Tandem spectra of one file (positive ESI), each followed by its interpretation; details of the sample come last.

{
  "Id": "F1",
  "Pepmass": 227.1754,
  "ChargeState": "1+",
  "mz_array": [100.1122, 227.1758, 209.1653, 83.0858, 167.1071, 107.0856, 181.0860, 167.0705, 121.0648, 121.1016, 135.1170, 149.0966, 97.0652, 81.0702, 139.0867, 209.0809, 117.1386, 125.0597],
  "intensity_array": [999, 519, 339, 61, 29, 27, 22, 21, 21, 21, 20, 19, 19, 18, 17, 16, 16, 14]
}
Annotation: The ion is C12H23N2O2+. Elutes at 3 s.
Peaks: 83.0858 C6H11+; 100.1122 C6H14N+; 209.1653 C12H21N2O+ (H2O lost); 227.1758 C12H23N2O2+ (precursor)

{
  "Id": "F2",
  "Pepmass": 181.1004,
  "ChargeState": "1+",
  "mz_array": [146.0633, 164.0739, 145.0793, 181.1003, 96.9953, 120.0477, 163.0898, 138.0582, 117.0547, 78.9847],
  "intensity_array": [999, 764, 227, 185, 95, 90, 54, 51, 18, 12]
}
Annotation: C6H17N2O2S+; most likely C6H16N2O2S as [M+H]+. No structure assigned. Elutes at 33 s.
Peaks: 120.0477 C4H10NOS+ (C2H7NO lost); 138.0582 C4H12NO2S+ (C2H5N lost); 145.0793 C6H13N2S+ (2 H2O lost); 146.0633 C6H12NOS+ (H2O + NH3 lost); 163.0898 C6H15N2OS+ (H2O lost); 164.0739 C6H14NO2S+ (NH3 lost); 181.1003 C6H17N2O2S+ (precursor)

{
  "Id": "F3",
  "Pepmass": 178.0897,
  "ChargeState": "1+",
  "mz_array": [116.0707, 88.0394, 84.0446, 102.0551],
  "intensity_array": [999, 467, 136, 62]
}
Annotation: The ion is C7H16NO2S+. Elutes at 35 s.
Peaks: 84.0446 C4H6NO+ (C3H10OS lost); 88.0394 C3H6NO2+ (C4H10S lost); 102.0551 C4H8NO2+ (C3H8S lost); 116.0707 C5H10NO2+ (C2H6S lost)
Structure candidates for C7H16NO2S [M]+, most likely first: (3-amino-4-methoxy-4-oxobutyl)-dimethylsulfanium, COC(=O)C(N)CC[S+](C)C, p=0.31; other, p=0.69

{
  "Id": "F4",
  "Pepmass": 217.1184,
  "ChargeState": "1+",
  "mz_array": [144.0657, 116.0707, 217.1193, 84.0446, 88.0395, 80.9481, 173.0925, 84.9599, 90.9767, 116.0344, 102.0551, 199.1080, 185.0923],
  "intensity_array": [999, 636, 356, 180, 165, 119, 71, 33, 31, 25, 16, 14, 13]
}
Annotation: Tentative composition C9H17N2O4+. Likely class: Carboxylic acids and derivatives. Elutes at 36 s.
Peaks: 84.0446 C4H6NO+; 88.0395 C3H6NO2+; 116.0707 C5H10NO2+; 144.0657 C6H10NO3+ (C3H7NO lost); 173.0925 C7H13N2O3+ (C2H4O lost); 217.1193 C9H17N2O4+ (precursor)

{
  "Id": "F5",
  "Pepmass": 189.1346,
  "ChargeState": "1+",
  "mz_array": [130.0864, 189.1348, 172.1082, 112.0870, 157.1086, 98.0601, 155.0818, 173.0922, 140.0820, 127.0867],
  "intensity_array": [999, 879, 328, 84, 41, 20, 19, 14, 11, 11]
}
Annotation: C7H17N4O2+; most likely C7H16N4O2 as [M+H]+. No structure assigned. Elutes at 37 s.
Peaks: 112.0870 C5H10N3+ (C2H7NO2 lost); 130.0864 C6H12NO2+ (CH5N3 lost); 157.1086 C6H13N4O+ (CH4O lost); 172.1082 C7H14N3O2+ (NH3 lost); 189.1348 C7H17N4O2+ (precursor)
Structure candidates for C7H16N4O2 [M+H]+, most likely first: Arginine methyl ester, COC(=O)C(N)CCCN=C(N)N, p=0.29; other, p=0.71

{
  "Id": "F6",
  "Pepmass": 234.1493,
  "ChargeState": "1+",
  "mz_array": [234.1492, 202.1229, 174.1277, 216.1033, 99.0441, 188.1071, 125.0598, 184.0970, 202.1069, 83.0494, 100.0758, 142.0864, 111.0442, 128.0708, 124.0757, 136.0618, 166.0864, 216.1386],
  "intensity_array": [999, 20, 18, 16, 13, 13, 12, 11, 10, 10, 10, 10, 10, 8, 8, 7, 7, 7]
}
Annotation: The ion is C14H20NO2+. Elutes at 43 s.
Peaks: 83.0494 C5H7O+; 99.0441 C5H7O2+; 100.0758 C5H10NO+; 111.0442 C6H7O2+; 124.0757 C7H10NO+; 125.0598 C7H9O2+; 128.0708 C6H10NO2+; 142.0864 C7H12NO2+ (C7H8 lost); 166.0864 C9H12NO2+ (C5H8 lost); 174.1277 C12H16N+ (C2H4O2 lost); 188.1071 C12H14NO+ (C2H6O lost); 202.1229 C13H16NO+ (CH4O lost); 216.1386 C14H18NO+ (H2O lost); 234.1492 C14H20NO2+ (precursor)

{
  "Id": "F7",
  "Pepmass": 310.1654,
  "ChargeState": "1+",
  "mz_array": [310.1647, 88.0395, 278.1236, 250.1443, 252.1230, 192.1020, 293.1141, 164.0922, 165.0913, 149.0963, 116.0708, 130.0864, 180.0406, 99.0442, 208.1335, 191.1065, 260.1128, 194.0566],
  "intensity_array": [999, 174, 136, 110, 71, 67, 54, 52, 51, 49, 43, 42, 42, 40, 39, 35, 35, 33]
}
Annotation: The ion is C16H24NO5+. Elutes at 43 s.
Peaks: 88.0395 C3H6NO2+; 99.0442 C5H7O2+; 116.0708 C5H10NO2+; 130.0864 C6H12NO2+; 149.0963 C10H13O+; 164.0922 C6H14NO4+; 165.0913 C10H13O2+; 191.1065 C12H15O2+; 192.1020 C11H14NO2+; 208.1335 C12H18NO2+; 250.1443 C14H20NO3+ (C2H4O2 lost); 252.1230 C13H18NO4+ (C3H6O lost); 310.1647 C16H24NO5+ (precursor)

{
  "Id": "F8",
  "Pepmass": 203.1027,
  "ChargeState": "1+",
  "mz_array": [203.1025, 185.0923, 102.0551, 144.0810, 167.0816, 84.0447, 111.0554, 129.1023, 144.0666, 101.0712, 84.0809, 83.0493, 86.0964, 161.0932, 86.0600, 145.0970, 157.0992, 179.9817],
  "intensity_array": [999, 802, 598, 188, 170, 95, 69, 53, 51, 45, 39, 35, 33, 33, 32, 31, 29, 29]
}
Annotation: The ion is C8H15N2O4+. Elutes at 47 s.
Peaks: 83.0493 C5H7O+; 84.0447 C4H6NO+; 84.0809 C5H10N+; 86.0600 C4H8NO+; 86.0964 C5H12N+; 101.0712 C4H9N2O+; 102.0551 C4H8NO2+; 111.0554 C5H7N2O+ (C3H8O3 lost); 129.1023 C6H13N2O+ (C2H2O3 lost); 144.0666 C6H10NO3+ (C2H5NO lost); 161.0932 C6H13N2O3+ (C2H2O lost); 167.0816 C8H11N2O2+ (2 H2O lost); 185.0923 C8H13N2O3+ (H2O lost); 203.1025 C8H15N2O4+ (precursor)

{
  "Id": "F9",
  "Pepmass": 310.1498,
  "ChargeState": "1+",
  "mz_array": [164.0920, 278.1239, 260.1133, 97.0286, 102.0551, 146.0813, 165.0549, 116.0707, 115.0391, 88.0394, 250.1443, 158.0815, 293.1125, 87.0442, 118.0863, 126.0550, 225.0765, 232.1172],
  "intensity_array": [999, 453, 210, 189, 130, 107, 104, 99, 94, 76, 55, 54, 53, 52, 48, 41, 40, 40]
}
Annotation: The ion is C12H24NO8+. Elutes at 51 s.
Peaks: 87.0442 C4H7O2+; 88.0394 C3H6NO2+; 97.0286 C5H5O2+; 102.0551 C4H8NO2+; 115.0391 C5H7O3+; 116.0707 C5H10NO2+; 118.0863 C5H12NO2+; 126.0550 C6H8NO2+; 146.0813 C6H12NO3+; 158.0815 C7H12NO3+; 164.0920 C6H14NO4+; 165.0549 C9H9O3+; 225.0765 C11H13O5+ (CH11NO3 lost); 260.1133 C11H18NO6+ (CH6O2 lost); 278.1239 C11H20NO7+ (CH4O lost)

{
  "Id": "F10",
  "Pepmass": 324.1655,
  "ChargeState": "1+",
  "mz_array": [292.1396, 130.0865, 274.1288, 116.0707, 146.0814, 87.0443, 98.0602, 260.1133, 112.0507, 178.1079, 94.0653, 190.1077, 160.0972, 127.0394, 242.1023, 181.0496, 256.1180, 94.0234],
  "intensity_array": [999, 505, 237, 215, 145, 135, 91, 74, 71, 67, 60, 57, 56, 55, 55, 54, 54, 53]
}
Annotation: The ion is C13H26NO8+. Likely class: Organooxygen compounds. Elutes at 51 s.
Peaks: 87.0443 C4H7O2+; 94.0653 C6H8N+; 98.0602 C5H8NO+; 116.0707 C5H10NO2+; 127.0394 C6H7O3+; 130.0865 C6H12NO2+; 146.0814 C6H12NO3+; 160.0972 C7H14NO3+; 178.1079 C7H16NO4+; 190.1077 C8H16NO4+; 242.1023 C11H16NO5+ (C2H10O3 lost); 256.1180 C12H18NO5+ (CH8O3 lost); 260.1133 C11H18NO6+ (C2H8O2 lost); 274.1288 C12H20NO6+ (CH6O2 lost); 292.1396 C12H22NO7+ (CH4O lost)

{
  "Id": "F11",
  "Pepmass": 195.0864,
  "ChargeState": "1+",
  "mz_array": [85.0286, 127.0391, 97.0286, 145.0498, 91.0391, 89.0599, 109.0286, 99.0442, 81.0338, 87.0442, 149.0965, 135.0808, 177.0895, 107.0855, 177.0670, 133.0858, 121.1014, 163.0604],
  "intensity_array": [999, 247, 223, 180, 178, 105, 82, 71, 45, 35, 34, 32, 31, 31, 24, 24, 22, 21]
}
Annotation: C7H15O6+; most likely C7H14O6 as [M+H]+. No structure assigned. Likely class: Organooxygen compounds. Elutes at 52 s.
Peaks: 81.0338 C5H5O+; 85.0286 C4H5O2+; 89.0599 C4H9O2+; 91.0391 C3H7O3+; 97.0286 C5H5O2+ (C2H10O4 lost); 99.0442 C5H7O2+ (C2H8O4 lost); 109.0286 C6H5O2+ (CH10O4 lost); 127.0391 C6H7O3+ (CH8O3 lost); 145.0498 C6H9O4+ (CH6O2 lost)
Structure candidates for C7H14O6 [M+H]+, most likely first: Methyl beta-galactoside, COC1OC(CO)C(O)C(O)C1O, p=0.43; 2-(hydroxymethyl)-5-methoxyoxane-3,4,5-triol, COC1(O)COC(CO)C(O)C1O, p=0.04; other, p=0.53

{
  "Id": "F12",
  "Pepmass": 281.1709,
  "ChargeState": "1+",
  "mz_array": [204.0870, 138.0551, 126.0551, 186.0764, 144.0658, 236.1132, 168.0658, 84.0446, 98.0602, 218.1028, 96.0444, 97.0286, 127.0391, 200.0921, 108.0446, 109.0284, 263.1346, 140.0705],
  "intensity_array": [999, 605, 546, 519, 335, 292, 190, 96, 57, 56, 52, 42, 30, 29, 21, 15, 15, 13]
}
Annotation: C11H25N2O6+; most likely C11H21NO6 as [M+NH4]+. No structure assigned. Likely class: Organooxygen compounds. Elutes at 53 s.
Peaks: 84.0446 C4H6NO+; 96.0444 C5H6NO+; 97.0286 C5H5O2+; 98.0602 C5H8NO+; 126.0551 C6H8NO2+; 138.0551 C7H8NO2+; 144.0658 C6H10NO3+; 168.0658 C8H10NO3+; 186.0764 C8H12NO4+ (C3H13NO2 lost); 204.0870 C8H14NO5+ (C3H11NO lost); 218.1028 C9H16NO5+ (C2H9NO lost); 236.1132 C9H18NO6+ (C2H7N lost)
Structure candidates for C11H21NO6 [M+NH4]+, most likely first: CC(=O)NC1C(OC(C)C)OC(CO)C(O)C1O, p=0.41; CCCOC1OC(CO)C(O)C(O)C1NC(C)=O, p=0.26; other, p=0.33

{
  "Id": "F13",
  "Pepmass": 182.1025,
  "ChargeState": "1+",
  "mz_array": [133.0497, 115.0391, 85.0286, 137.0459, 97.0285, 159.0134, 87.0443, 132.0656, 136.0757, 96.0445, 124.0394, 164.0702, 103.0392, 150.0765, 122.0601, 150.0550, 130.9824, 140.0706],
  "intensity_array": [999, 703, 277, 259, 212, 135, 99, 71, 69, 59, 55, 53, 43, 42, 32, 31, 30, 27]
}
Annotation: C6H16NO5+; most likely C6H12O5 as [M+NH4]+. No structure assigned. Elutes at 53 s.
Peaks: 85.0286 C4H5O2+ (C2H11NO3 lost); 87.0443 C4H7O2+ (C2H9NO3 lost); 97.0285 C5H5O2+ (CH11NO3 lost); 103.0392 C4H7O3+ (C2H9NO2 lost); 115.0391 C5H7O3+ (CH9NO2 lost); 133.0497 C5H9O4+ (CH7NO lost); 150.0765 C5H12NO4+ (CH4O lost)

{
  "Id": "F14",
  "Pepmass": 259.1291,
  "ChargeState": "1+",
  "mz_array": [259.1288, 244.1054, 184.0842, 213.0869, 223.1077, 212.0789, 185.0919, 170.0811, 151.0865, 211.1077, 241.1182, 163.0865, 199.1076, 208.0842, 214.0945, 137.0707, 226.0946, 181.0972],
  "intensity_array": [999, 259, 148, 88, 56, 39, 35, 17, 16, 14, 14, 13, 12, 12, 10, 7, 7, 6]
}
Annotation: C11H19N2O5+; most likely C11H18N2O5 as [M+H]+. No structure assigned. Elutes at 54 s.
Peaks: 151.0865 C8H11N2O+; 163.0865 C9H11N2O+ (C2H8O4 lost); 170.0811 C8H12NO3+ (C3H7NO2 lost); 184.0842 C8H12N2O3+•; 185.0919 C8H13N2O3+ (C3H6O2 lost); 199.1076 C9H15N2O3+ (C2H4O2 lost); 211.1077 C10H15N2O3+ (CH4O2 lost); 212.0789 C9H12N2O4+•; 213.0869 C9H13N2O4+ (C2H6O lost); 223.1077 C11H15N2O3+ (2 H2O lost); 241.1182 C11H17N2O4+ (H2O lost); 244.1054 C10H16N2O5+•; 259.1288 C11H19N2O5+ (precursor)
Structure candidates for C11H18N2O5 [M+H]+, most likely first: aplysiapalythine C, CN=C1CC(O)(CO)CC(NCC(=O)O)=C1OC, p=0.29; COC1=C(NC=C(O)CO)CC(O)(CO)CC1=N (in silico), p=0.06; other, p=0.65

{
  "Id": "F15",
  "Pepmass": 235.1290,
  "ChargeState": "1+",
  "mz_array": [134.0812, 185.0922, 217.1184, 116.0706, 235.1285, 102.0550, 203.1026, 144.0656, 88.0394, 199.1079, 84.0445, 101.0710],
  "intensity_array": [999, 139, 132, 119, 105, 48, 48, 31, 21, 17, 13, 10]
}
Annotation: C9H19N2O5+; most likely C9H18N2O5 as [M+H]+. No structure assigned. Likely class: Carboxylic acids and derivatives. Elutes at 54 s.
Peaks: 102.0550 C4H8NO2+; 116.0706 C5H10NO2+; 134.0812 C5H12NO3+; 185.0922 C8H13N2O3+ (CH6O2 lost); 203.1026 C8H15N2O4+ (CH4O lost); 217.1184 C9H17N2O4+ (H2O lost); 235.1285 C9H19N2O5+ (precursor)

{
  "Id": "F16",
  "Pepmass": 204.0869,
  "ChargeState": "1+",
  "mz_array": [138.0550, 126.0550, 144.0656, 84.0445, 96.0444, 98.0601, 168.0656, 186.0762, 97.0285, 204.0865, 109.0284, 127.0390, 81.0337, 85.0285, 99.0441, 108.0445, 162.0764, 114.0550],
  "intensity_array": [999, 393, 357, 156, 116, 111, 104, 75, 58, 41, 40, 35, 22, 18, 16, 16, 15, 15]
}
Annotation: The ion is C8H14NO5+. Possibly formed in the source. Elutes at 55 s.
Peaks: 84.0445 C4H6NO+; 96.0444 C5H6NO+; 97.0285 C5H5O2+; 98.0601 C5H8NO+; 126.0550 C6H8NO2+ (C2H6O3 lost); 138.0550 C7H8NO2+ (CH6O3 lost); 144.0656 C6H10NO3+ (C2H4O2 lost); 168.0656 C8H10NO3+ (2 H2O lost); 186.0762 C8H12NO4+ (H2O lost); 204.0865 C8H14NO5+ (precursor)

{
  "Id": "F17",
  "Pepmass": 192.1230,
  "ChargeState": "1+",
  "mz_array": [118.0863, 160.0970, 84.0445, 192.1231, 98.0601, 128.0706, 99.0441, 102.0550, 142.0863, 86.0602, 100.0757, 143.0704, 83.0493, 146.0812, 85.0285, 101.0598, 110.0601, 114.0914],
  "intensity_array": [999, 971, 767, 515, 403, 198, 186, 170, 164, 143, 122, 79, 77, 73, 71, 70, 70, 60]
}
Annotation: The ion is C8H18NO4+. Elutes at 55 s.
Peaks: 83.0493 C5H7O+; 84.0445 C4H6NO+; 85.0285 C4H5O2+; 86.0602 C4H8NO+; 98.0601 C5H8NO+ (C3H10O3 lost); 99.0441 C5H7O2+ (C3H11NO2 lost); 100.0757 C5H10NO+ (C3H8O3 lost); 101.0598 C5H9O2+ (C3H9NO2 lost); 102.0550 C4H8NO2+ (C4H10O2 lost); 110.0601 C6H8NO+ (C2H10O3 lost); 114.0914 C6H12NO+ (C2H6O3 lost); 118.0863 C5H12NO2+ (C3H6O2 lost); 128.0706 C6H10NO2+ (C2H8O2 lost); 142.0863 C7H12NO2+ (CH6O2 lost); 143.0704 C7H11O3+ (CH7NO lost); 146.0812 C6H12NO3+ (C2H6O lost); 160.0970 C7H14NO3+ (CH4O lost); 192.1231 C8H18NO4+ (precursor)

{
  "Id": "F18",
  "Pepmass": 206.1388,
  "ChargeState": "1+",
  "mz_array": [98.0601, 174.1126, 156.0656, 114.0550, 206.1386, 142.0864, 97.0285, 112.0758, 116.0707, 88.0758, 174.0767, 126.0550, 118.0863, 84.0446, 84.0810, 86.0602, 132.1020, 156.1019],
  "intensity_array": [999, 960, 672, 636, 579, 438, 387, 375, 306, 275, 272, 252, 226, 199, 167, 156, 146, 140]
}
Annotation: The ion is C9H20NO4+. Elutes at 55 s.
Peaks: 84.0446 C4H6NO+; 84.0810 C5H10N+; 86.0602 C4H8NO+; 88.0758 C4H10NO+; 97.0285 C5H5O2+; 98.0601 C5H8NO+; 112.0758 C6H10NO+ (C3H10O3 lost); 116.0707 C5H10NO2+ (C4H10O2 lost); 118.0863 C5H12NO2+ (C4H8O2 lost); 126.0550 C6H8NO2+ (C3H12O2 lost); 132.1020 C6H14NO2+ (C3H6O2 lost); 142.0864 C7H12NO2+ (C2H8O2 lost); 156.1019 C8H14NO2+ (CH6O2 lost); 174.1126 C8H16NO3+ (CH4O lost); 206.1386 C9H20NO4+ (precursor)

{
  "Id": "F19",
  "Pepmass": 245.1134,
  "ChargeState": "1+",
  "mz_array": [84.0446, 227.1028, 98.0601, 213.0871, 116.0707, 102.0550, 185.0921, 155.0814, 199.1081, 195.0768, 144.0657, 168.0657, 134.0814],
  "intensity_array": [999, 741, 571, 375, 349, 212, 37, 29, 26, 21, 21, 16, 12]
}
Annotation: The ion is C10H17N2O5+. Likely class: Carboxylic acids and derivatives. Elutes at 56 s.
Peaks: 84.0446 C4H6NO+; 98.0601 C5H8NO+; 102.0550 C4H8NO2+; 116.0707 C5H10NO2+; 213.0871 C9H13N2O4+ (CH4O lost); 227.1028 C10H15N2O4+ (H2O lost)

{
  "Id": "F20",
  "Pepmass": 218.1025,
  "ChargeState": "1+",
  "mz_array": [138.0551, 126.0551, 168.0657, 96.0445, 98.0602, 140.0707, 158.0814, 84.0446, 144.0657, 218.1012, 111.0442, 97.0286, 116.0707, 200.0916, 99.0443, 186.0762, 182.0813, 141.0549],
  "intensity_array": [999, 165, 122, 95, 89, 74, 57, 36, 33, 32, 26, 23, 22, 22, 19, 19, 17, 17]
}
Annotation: The ion is C9H16NO5+. Likely class: Organooxygen compounds. Possibly formed in the source. Elutes at 58 s.
Peaks: 96.0445 C5H6NO+; 98.0602 C5H8NO+; 126.0551 C6H8NO2+ (C3H8O3 lost); 138.0551 C7H8NO2+ (C2H8O3 lost); 140.0707 C7H10NO2+ (C2H6O3 lost); 158.0814 C7H12NO3+ (C2H4O2 lost); 168.0657 C8H10NO3+ (CH6O2 lost); 218.1012 C9H16NO5+ (precursor)

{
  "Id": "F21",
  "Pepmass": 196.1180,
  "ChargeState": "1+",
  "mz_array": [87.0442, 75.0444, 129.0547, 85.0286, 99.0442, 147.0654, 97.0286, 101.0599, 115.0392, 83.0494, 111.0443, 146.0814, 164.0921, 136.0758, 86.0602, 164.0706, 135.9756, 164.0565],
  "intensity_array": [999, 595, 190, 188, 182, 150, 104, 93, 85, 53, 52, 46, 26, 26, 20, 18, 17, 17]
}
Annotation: The ion is C7H18NO5+. Likely class: Organooxygen compounds. Elutes at 58 s.
Peaks: 75.0444 C3H7O2+; 83.0494 C5H7O+; 85.0286 C4H5O2+; 87.0442 C4H7O2+; 97.0286 C5H5O2+ (C2H13NO3 lost); 99.0442 C5H7O2+ (C2H11NO3 lost); 101.0599 C5H9O2+ (C2H9NO3 lost); 111.0443 C6H7O2+ (CH11NO3 lost); 115.0392 C5H7O3+ (C2H11NO2 lost); 129.0547 C6H9O3+ (CH9NO2 lost); 147.0654 C6H11O4+ (CH7NO lost)

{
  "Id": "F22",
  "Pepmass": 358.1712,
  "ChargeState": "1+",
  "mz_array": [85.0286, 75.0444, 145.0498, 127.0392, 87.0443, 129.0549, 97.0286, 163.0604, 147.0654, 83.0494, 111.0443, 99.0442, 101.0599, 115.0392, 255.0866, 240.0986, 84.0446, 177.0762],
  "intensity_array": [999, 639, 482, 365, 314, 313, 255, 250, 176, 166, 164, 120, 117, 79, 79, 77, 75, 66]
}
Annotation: C13H28NO10+; most likely C13H24O10 as [M+NH4]+. No structure assigned. Likely class: Organooxygen compounds. Elutes at 60 s.
Peaks: 75.0444 C3H7O2+; 83.0494 C5H7O+; 85.0286 C4H5O2+; 87.0443 C4H7O2+; 97.0286 C5H5O2+; 99.0442 C5H7O2+; 101.0599 C5H9O2+; 111.0443 C6H7O2+; 115.0392 C5H7O3+; 127.0392 C6H7O3+; 129.0549 C6H9O3+; 145.0498 C6H9O4+; 147.0654 C6H11O4+; 163.0604 C6H11O5+; 177.0762 C7H13O5+; 255.0866 C12H15O6+

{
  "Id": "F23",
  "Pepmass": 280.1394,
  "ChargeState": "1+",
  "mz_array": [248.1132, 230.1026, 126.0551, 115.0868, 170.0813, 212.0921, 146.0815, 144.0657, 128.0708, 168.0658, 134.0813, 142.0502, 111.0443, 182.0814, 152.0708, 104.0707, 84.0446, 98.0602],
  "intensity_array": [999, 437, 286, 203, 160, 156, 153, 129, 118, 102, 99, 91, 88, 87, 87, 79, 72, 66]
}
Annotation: C11H22NO7+; most likely C11H21NO7 as [M+H]+. No structure assigned. Likely class: Organooxygen compounds. Elutes at 60 s.
Peaks: 84.0446 C4H6NO+; 98.0602 C5H8NO+; 104.0707 C4H10NO2+; 111.0443 C6H7O2+; 126.0551 C6H8NO2+; 128.0708 C6H10NO2+; 134.0813 C5H12NO3+; 142.0502 C6H8NO3+; 144.0657 C6H10NO3+; 146.0815 C6H12NO3+; 152.0708 C8H10NO2+; 168.0658 C8H10NO3+; 170.0813 C8H12NO3+; 182.0814 C9H12NO3+ (C2H10O4 lost); 212.0921 C10H14NO4+ (CH8O3 lost); 230.1026 C10H16NO5+ (CH6O2 lost); 248.1132 C10H18NO6+ (CH4O lost)

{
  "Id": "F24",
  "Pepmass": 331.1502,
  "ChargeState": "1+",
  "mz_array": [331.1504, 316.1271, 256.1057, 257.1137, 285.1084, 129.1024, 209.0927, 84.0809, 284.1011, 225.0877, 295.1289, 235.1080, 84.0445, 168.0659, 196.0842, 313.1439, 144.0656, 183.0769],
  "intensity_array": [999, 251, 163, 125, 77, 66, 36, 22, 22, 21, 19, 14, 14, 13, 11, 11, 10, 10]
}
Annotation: C14H23N2O7+; most likely C14H22N2O7 as [M+H]+. No structure assigned. Likely class: Carboxylic acids and derivatives. Elutes at 63 s.
Peaks: 84.0445 C4H6NO+; 84.0809 C5H10N+; 129.1024 C6H13N2O+; 168.0659 C8H10NO3+; 209.0927 C10H13N2O3+; 225.0877 C10H13N2O4+; 235.1080 C12H15N2O3+ (C2H8O4 lost); 256.1057 C11H16N2O5+•; 257.1137 C11H17N2O5+ (C3H6O2 lost); 285.1084 C12H17N2O6+ (C2H6O lost); 295.1289 C14H19N2O5+ (2 H2O lost); 316.1271 C13H20N2O7+•; 331.1504 C14H23N2O7+ (precursor)

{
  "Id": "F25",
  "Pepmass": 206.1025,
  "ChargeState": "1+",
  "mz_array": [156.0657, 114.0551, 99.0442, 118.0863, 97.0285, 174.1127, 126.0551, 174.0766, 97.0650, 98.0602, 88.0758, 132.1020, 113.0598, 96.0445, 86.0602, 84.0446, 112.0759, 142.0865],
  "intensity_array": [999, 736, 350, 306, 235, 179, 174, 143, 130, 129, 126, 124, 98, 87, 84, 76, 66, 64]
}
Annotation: The ion is C8H16NO5+. Elutes at 63 s.
Peaks: 84.0446 C4H6NO+; 86.0602 C4H8NO+; 88.0758 C4H10NO+; 96.0445 C5H6NO+; 97.0285 C5H5O2+; 97.0650 C6H9O+; 98.0602 C5H8NO+; 99.0442 C5H7O2+; 112.0759 C6H10NO+ (C2H6O4 lost); 113.0598 C6H9O2+ (C2H7NO3 lost); 114.0551 C5H8NO2+ (C3H8O3 lost); 118.0863 C5H12NO2+ (C3H4O3 lost); 126.0551 C6H8NO2+ (C2H8O3 lost); 132.1020 C6H14NO2+ (C2H2O3 lost); 142.0865 C7H12NO2+ (CH2O2 + H2O lost); 156.0657 C7H10NO3+ (CH6O2 lost); 174.0766 C7H12NO4+ (CH4O lost)

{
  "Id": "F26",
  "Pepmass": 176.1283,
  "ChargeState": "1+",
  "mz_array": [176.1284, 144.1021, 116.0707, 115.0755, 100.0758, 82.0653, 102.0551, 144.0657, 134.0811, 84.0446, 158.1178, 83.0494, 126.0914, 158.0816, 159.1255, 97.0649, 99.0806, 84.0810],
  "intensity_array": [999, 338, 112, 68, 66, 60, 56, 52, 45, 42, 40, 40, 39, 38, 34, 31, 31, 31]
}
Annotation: C8H18NO3+; most likely C8H17NO3 as [M+H]+. No structure assigned. Elutes at 65 s.
Peaks: 82.0653 C5H8N+ (C3H10O3 lost); 83.0494 C5H7O+ (C3H11NO2 lost); 84.0446 C4H6NO+ (C4H12O2 lost); 84.0810 C5H10N+ (C3H8O3 lost); 97.0649 C6H9O+ (C2H9NO2 lost); 99.0806 C6H11O+ (C2H7NO2 lost); 100.0758 C5H10NO+ (C3H8O2 lost); 102.0551 C4H8NO2+ (C4H10O lost); 115.0755 C6H11O2+ (C2H7NO lost); 116.0707 C5H10NO2+ (C3H8O lost); 126.0914 C7H12NO+ (CH6O2 lost); 134.0811 C5H12NO3+ (C3H6 lost); 144.1021 C7H14NO2+ (CH4O lost); 158.1178 C8H16NO2+ (H2O lost); 176.1284 C8H18NO3+ (precursor)

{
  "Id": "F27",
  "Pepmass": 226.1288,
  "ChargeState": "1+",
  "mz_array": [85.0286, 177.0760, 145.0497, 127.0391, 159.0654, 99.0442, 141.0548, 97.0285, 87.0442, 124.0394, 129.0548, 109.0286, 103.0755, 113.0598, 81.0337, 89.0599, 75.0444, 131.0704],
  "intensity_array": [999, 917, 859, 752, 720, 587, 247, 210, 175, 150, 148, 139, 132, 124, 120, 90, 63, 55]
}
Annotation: C8H20NO6+; most likely C8H16O6 as [M+NH4]+. No structure assigned. Likely class: Organooxygen compounds. Elutes at 66 s.
Peaks: 75.0444 C3H7O2+; 81.0337 C5H5O+; 85.0286 C4H5O2+; 87.0442 C4H7O2+; 89.0599 C4H9O2+; 97.0285 C5H5O2+; 99.0442 C5H7O2+; 103.0755 C5H11O2+; 109.0286 C6H5O2+; 113.0598 C6H9O2+; 127.0391 C6H7O3+ (C2H13NO3 lost); 129.0548 C6H9O3+ (C2H11NO3 lost); 131.0704 C6H11O3+ (C2H9NO3 lost); 141.0548 C7H9O3+ (CH11NO3 lost); 145.0497 C6H9O4+ (C2H11NO2 lost); 159.0654 C7H11O4+ (CH9NO2 lost); 177.0760 C7H13O5+ (CH7NO lost)

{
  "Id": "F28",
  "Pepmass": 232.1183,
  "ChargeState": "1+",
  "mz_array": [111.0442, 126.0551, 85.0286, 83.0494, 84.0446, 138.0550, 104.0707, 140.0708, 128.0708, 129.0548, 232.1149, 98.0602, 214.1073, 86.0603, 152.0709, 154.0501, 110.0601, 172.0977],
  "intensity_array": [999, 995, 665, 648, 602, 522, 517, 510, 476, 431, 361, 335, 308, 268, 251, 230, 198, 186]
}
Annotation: The ion is C10H18NO5+. Elutes at 66 s.
Peaks: 83.0494 C5H7O+; 84.0446 C4H6NO+; 85.0286 C4H5O2+; 86.0603 C4H8NO+; 98.0602 C5H8NO+; 104.0707 C4H10NO2+; 110.0601 C6H8NO+; 111.0442 C6H7O2+; 126.0551 C6H8NO2+; 128.0708 C6H10NO2+; 129.0548 C6H9O3+; 138.0550 C7H8NO2+ (C3H10O3 lost); 140.0708 C7H10NO2+ (C3H8O3 lost); 152.0709 C8H10NO2+ (C2H8O3 lost); 154.0501 C7H8NO3+ (C3H10O2 lost); 172.0977 C8H14NO3+ (C2H4O2 lost); 214.1073 C10H16NO4+ (H2O lost)

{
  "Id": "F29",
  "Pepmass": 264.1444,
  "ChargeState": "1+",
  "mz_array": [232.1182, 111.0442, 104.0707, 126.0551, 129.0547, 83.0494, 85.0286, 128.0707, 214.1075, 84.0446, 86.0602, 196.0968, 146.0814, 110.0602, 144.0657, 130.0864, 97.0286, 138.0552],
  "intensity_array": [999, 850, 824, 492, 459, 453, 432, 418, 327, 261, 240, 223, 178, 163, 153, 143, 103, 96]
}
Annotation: The ion is C11H22NO6+. Likely class: Organooxygen compounds. Elutes at 67 s.
Peaks: 83.0494 C5H7O+; 84.0446 C4H6NO+; 85.0286 C4H5O2+; 86.0602 C4H8NO+; 97.0286 C5H5O2+; 104.0707 C4H10NO2+; 110.0602 C6H8NO+; 111.0442 C6H7O2+; 126.0551 C6H8NO2+; 128.0707 C6H10NO2+; 129.0547 C6H9O3+; 130.0864 C6H12NO2+; 138.0552 C7H8NO2+; 144.0657 C6H10NO3+; 146.0814 C6H12NO3+; 196.0968 C10H14NO3+ (CH8O3 lost); 214.1075 C10H16NO4+ (CH6O2 lost); 232.1182 C10H18NO5+ (CH4O lost)

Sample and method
Source given for the study: Ocean Environmental Samples
Mass spectrometer: Q Exactive
Method: Q Exactive
Setting: ocean, CCE P2107 cruise
Project: 220420 CCEP2107JA EnvMetabOrbi
Keywords: Ocean
MassIVE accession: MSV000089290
